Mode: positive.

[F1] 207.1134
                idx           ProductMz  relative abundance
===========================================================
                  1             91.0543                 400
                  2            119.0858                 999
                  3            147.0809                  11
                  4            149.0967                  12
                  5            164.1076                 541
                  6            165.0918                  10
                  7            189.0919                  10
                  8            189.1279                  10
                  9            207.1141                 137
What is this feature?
Pheneturide, CCC(C(=O)NC(N)=O)c1ccccc1; C11H14N2O2, [M+H]+. No standard was run. Confidence 0.91. Elutes at 3.2 min.
Peaks:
  91.0543 = C7H7+ benzyl/tropylium
  119.0858 = C9H11+ (piece *C(CC)c1ccccc1)
  164.1076 = C10H14NO+ loss of HNCO
  207.1141 = precursor
Candidates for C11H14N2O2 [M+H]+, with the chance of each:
  Pheneturide, CCC(C(=O)NC(N)=O)c1ccccc1: 0.91
  N-carbamoyl-2-methyl-3-phenylpropanamide, CC(Cc1ccccc1)C(=O)NC(N)=O: 0.03
  none of these: 0.06

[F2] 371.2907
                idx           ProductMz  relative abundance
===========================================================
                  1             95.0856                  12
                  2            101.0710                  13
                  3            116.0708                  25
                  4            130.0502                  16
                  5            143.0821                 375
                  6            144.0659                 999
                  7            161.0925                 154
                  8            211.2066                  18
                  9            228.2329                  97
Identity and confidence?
Ion C20H39N2O4+, likely [M+H]+ of C20H38N2O4; structure open. Likely class: Carboxylic acids and derivatives. Confidence 1.00. Elutes at 6.8 min.
Peaks:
  143.0821 = C6H11N2O2+
  144.0659 = C6H10NO3+
  161.0925 = C6H13N2O3+
  228.2329 = C14H30NO+ loss of C6H9NO3
Candidates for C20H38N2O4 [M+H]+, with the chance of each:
  CCCCCCCCCCCCCC(=O)NC(CCC(N)=O)C(=O)OC (in silico): 0.23
  none of these: 0.77

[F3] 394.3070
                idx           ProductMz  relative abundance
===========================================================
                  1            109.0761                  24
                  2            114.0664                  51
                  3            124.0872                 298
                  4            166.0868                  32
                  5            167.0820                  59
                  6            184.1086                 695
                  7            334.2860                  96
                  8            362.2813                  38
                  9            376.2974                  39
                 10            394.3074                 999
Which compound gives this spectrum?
Ion C22H40N3O3+, likely [M+H]+ of C22H39N3O3; structure open. Likely class: Carboxylic acids and derivatives. Confidence 0.99. Elutes at 7.0 min.
Peaks:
  114.0664 = C4H8N3O+
  124.0872 = C6H10N3+
  166.0868 = C9H12NO2+
  167.0820 = C8H11N2O2+
  184.1086 = C8H14N3O2+
  334.2860 = C20H36N3O+ loss of C2H4O2
  362.2813 = C21H36N3O2+ loss of CH4O
  376.2974 = C22H38N3O2+ loss of H2O
  394.3074 = precursor
Candidates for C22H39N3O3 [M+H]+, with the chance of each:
  CCCCCCCCCCCCCC(=O)NC(Cc1cncn1C)C(=O)OC (in silico): 0.20
  none of these: 0.80

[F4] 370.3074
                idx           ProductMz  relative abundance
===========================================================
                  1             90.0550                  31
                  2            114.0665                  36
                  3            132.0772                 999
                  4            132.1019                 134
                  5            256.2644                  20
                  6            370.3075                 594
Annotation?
Ion C20H40N3O3+, likely [M+H]+ of C20H39N3O3; structure open. Likely class: Carboxylic acids and derivatives. Confidence 0.97. Elutes at 7.3 min.
Peaks:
  132.0772 = C4H10N3O2+
  132.1019 = C6H14NO2+
  370.3075 = precursor

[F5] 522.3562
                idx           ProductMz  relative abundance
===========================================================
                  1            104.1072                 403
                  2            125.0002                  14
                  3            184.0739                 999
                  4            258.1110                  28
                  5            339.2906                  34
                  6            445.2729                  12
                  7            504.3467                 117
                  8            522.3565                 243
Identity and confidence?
LPC 18:1, C26H52NO7P, [M+H]+; lysophosphatidylcholine by its class-specific fragments. Elutes at 7.6 min.
Peaks:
  104.1072 = C5H14NO+
  184.0739 = C5H15NO4P+
  504.3467 = C26H51NO6P+ loss of H2O
  522.3565 = precursor

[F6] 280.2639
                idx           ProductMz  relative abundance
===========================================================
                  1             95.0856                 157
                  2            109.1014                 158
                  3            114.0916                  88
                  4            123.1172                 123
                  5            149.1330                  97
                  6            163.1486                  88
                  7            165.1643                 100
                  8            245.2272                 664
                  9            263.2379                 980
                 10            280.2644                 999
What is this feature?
Composition C18H34NO+; not identified further. Confidence 1.00. Elutes at 8.2 min.
Peaks:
  95.0856 = C7H11+ loss of C11H23NO
  109.1014 = C8H13+ loss of C10H21NO
  114.0916 = C6H12NO+ loss of C12H22
  123.1172 = C9H15+ loss of C9H19NO
  149.1330 = C11H17+ loss of C7H17NO
  163.1486 = C12H19+ loss of C6H15NO
  165.1643 = C12H21+ loss of C6H13NO
  245.2272 = C18H29+ loss of H2O + NH3
  263.2379 = C18H31O+ loss of NH3
  280.2644 = precursor

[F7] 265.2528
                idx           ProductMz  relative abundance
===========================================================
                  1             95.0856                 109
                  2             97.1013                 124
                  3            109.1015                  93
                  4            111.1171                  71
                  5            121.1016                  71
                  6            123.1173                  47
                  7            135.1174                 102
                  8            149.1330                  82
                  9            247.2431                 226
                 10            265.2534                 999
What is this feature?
Composition C18H33O+; not identified further. Confidence 1.00. Elutes at 9.4 min.
Peaks:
  95.0856 = C7H11+ loss of C11H22O
  97.1013 = C7H13+ loss of C11H20O
  109.1015 = C8H13+ loss of C10H20O
  111.1171 = C8H15+ loss of C10H18O
  121.1016 = C9H13+ loss of C9H20O
  123.1173 = C9H15+ loss of C9H18O
  135.1174 = C10H15+ loss of C8H18O
  149.1330 = C11H17+ loss of C7H16O
  247.2431 = C18H31+ loss of H2O
  265.2534 = precursor

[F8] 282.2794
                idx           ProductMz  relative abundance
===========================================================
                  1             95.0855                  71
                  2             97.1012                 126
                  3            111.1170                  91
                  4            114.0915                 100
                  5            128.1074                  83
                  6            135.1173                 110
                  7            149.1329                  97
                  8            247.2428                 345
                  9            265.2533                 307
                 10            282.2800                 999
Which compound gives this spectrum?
Composition C18H36NO+; not identified further. Likely class: Fatty Acyls. Confidence 1.00. Elutes at 9.5 min.
Peaks:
  95.0855 = C7H11+ loss of C11H25NO
  97.1012 = C7H13+ loss of C11H23NO
  111.1170 = C8H15+ loss of C10H21NO
  114.0915 = C6H12NO+ loss of C12H24
  128.1074 = C7H14NO+ loss of C11H22
  135.1173 = C10H15+ loss of C8H21NO
  149.1329 = C11H17+ loss of C7H19NO
  247.2428 = C18H31+ loss of H2O + NH3
  265.2533 = C18H33O+ loss of NH3
  282.2800 = precursor

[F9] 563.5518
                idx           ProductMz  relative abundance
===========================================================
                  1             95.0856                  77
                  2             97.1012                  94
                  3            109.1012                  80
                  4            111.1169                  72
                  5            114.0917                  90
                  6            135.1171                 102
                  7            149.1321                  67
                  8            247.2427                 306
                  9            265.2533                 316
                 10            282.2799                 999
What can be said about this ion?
Composition C36H71N2O2+; not identified further. Likely class: Fatty Acyls. Confidence 1.00. Elutes at 9.5 min.
Peaks:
  95.0856 = C7H11+
  97.1012 = C7H13+
  109.1012 = C8H13+
  111.1169 = C8H15+
  114.0917 = C6H12NO+
  135.1171 = C10H15+
  149.1321 = C11H17+
  247.2427 = C18H31+
  265.2533 = C18H33O+
  282.2799 = C18H36NO+

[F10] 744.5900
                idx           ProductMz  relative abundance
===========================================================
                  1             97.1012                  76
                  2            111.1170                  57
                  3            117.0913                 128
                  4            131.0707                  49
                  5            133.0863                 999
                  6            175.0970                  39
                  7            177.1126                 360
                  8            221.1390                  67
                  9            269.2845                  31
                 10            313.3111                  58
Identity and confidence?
Level 4: C42H82NO7P | [M+H]+. Elutes at 9.7 min.
Peaks:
  97.1012 = C7H13+
  111.1170 = C8H15+
  117.0913 = C6H13O2+
  131.0707 = C6H11O3+
  313.3111 = C20H41O2+

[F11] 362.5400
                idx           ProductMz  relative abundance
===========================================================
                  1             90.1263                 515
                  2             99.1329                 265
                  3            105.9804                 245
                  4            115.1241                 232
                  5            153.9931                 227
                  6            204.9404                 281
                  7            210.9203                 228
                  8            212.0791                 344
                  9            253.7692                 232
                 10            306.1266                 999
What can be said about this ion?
Unassigned. Elutes at 10.5 min.

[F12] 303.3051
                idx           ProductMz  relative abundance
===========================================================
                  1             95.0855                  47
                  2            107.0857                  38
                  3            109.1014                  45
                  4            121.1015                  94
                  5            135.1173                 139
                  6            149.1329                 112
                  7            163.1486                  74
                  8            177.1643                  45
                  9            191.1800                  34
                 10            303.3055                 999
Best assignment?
Composition C22H39+; not identified further. Confidence 1.00. Elutes at 13.8 min.
Peaks:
  95.0855 = C7H11+
  107.0857 = C8H11+ loss of C14H28
  109.1014 = C8H13+ loss of C14H26
  121.1015 = C9H13+ loss of C13H26
  135.1173 = C10H15+ loss of C12H24
  149.1329 = C11H17+ loss of C11H22
  163.1486 = C12H19+ loss of C10H20
  177.1643 = C13H21+ loss of C9H18
  191.1800 = C14H23+ loss of C8H16
  303.3055 = precursor

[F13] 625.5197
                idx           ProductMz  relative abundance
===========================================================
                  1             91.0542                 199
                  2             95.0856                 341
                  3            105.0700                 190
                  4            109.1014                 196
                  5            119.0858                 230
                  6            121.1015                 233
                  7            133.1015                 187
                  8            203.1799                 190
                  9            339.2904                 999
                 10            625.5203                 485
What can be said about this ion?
Ion C41H69O4+, likely [M+H-H2O]+ of C41H70O5; structure open. Likely class: Glycerolipids. Confidence 0.98. Elutes at 14.9 min.
Peaks:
  91.0542 = C7H7+
  95.0856 = C7H11+
  105.0700 = C8H9+
  109.1014 = C8H13+
  119.0858 = C9H11+
  121.1015 = C9H13+
  133.1015 = C10H13+
  203.1799 = C15H23+
  339.2904 = C21H39O3+
  625.5203 = precursor

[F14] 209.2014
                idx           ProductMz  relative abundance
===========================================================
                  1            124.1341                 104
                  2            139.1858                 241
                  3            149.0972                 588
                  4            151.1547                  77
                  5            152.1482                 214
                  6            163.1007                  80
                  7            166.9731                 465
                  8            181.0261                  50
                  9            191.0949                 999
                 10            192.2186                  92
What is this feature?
No annotation. Elutes at 15.4 min.

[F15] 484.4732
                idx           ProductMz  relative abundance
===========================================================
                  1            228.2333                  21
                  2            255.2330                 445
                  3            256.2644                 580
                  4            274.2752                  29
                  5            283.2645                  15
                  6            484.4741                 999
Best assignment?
Composition C30H62NO3+; not identified further. Confidence 0.92. Elutes at 20.3 min.
Peaks:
  255.2330 = C16H31O2+
  256.2644 = C16H34NO+
  274.2752 = C16H36NO2+
  484.4741 = precursor

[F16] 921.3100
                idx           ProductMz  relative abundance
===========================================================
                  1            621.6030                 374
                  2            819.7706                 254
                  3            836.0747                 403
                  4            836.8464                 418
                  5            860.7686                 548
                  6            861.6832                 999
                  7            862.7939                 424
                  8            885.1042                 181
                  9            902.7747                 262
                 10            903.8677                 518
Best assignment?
Unknown. Elutes at 21.6 min.

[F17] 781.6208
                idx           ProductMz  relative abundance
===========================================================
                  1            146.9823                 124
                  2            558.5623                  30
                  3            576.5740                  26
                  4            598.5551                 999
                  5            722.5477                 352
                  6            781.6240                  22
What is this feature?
Ion C43H87N2NaO6P+, likely [M+Na]+ of C43H87N2O6P; structure open. Likely class: Sphingolipids. Confidence 0.95. Elutes at 21.9 min.
Peaks:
  146.9823 = C2H5NaO4P+
  722.5477 = C40H78NNaO6P+ loss of C3H9N
  781.6240 = precursor

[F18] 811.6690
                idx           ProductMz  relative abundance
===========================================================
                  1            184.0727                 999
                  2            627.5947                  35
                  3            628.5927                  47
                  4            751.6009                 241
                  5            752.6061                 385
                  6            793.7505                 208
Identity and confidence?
sphingomyelin; SM 42:3;O2; C47H91N2O6P; [M+H]+. Elutes at 22.0 min.
Peaks:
  751.6009 = C45H84O6P+ loss of C2H8N2

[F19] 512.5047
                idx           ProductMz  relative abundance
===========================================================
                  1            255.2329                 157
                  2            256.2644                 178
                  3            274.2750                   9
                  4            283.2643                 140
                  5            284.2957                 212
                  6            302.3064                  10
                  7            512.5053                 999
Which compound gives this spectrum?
Composition C32H66NO3+; not identified further. Confidence 0.95. Elutes at 22.1 min.
Peaks:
  255.2329 = C16H31O2+
  256.2644 = C16H34NO+
  274.2750 = C16H36NO2+
  283.2643 = C18H35O2+
  284.2957 = C18H38NO+
  302.3064 = C18H40NO2+
  512.5053 = precursor

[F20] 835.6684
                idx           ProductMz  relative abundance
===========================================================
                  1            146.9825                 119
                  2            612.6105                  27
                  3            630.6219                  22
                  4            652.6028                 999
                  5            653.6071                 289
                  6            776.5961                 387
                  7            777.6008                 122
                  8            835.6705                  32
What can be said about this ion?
Ion C47H93N2NaO6P+, likely [M+Na]+ of C47H93N2O6P; structure open. Likely class: Sphingolipids. Confidence 0.95. Elutes at 23.0 min.
Peaks:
  146.9825 = C2H5NaO4P+
  776.5961 = C44H84NNaO6P+ loss of C3H9N
  835.6705 = precursor

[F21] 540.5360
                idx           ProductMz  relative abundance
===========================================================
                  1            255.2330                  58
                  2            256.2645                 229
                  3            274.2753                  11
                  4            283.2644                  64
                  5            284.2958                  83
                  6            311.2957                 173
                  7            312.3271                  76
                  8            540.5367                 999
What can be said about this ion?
Composition C34H70NO3+; not identified further. Confidence 0.99. Elutes at 23.4 min.
Peaks:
  255.2330 = C16H31O2+
  256.2645 = C16H34NO+
  274.2753 = C16H36NO2+
  283.2644 = C18H35O2+
  284.2958 = C18H38NO+
  311.2957 = C20H39O2+
  312.3271 = C20H42NO+
  540.5367 = precursor

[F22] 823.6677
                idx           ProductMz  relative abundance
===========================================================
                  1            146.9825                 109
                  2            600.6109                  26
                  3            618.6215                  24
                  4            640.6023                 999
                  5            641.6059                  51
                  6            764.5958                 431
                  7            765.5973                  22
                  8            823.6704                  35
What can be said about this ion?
Ion C46H93N2NaO6P+, likely [M+Na]+ of C46H93N2O6P; structure open. Confidence 0.92. Elutes at 23.6 min.
Peaks:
  146.9825 = C2H5NaO4P+
  764.5958 = C43H84NNaO6P+ loss of C3H9N
  823.6704 = precursor

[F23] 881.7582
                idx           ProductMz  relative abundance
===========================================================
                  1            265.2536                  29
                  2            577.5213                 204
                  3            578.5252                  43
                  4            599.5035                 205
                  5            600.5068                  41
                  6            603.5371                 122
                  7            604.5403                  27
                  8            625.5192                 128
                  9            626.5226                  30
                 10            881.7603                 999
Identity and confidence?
Ion C55H102NaO6+, likely [M+Na]+ of C55H102O6; structure open. Likely class: Glycerolipids. Confidence 0.96. Elutes at 28.0 min.
Peaks:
  265.2536 = C18H33O+
  577.5213 = C37H69O4+
  603.5371 = C39H71O4+
  625.5192 = C39H70NaO4+
  881.7603 = precursor

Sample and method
Instrument: LTQ Velos ETD
Method: LC-MS/MS lipidomics, positive mode
Run type: pooled QC
Title: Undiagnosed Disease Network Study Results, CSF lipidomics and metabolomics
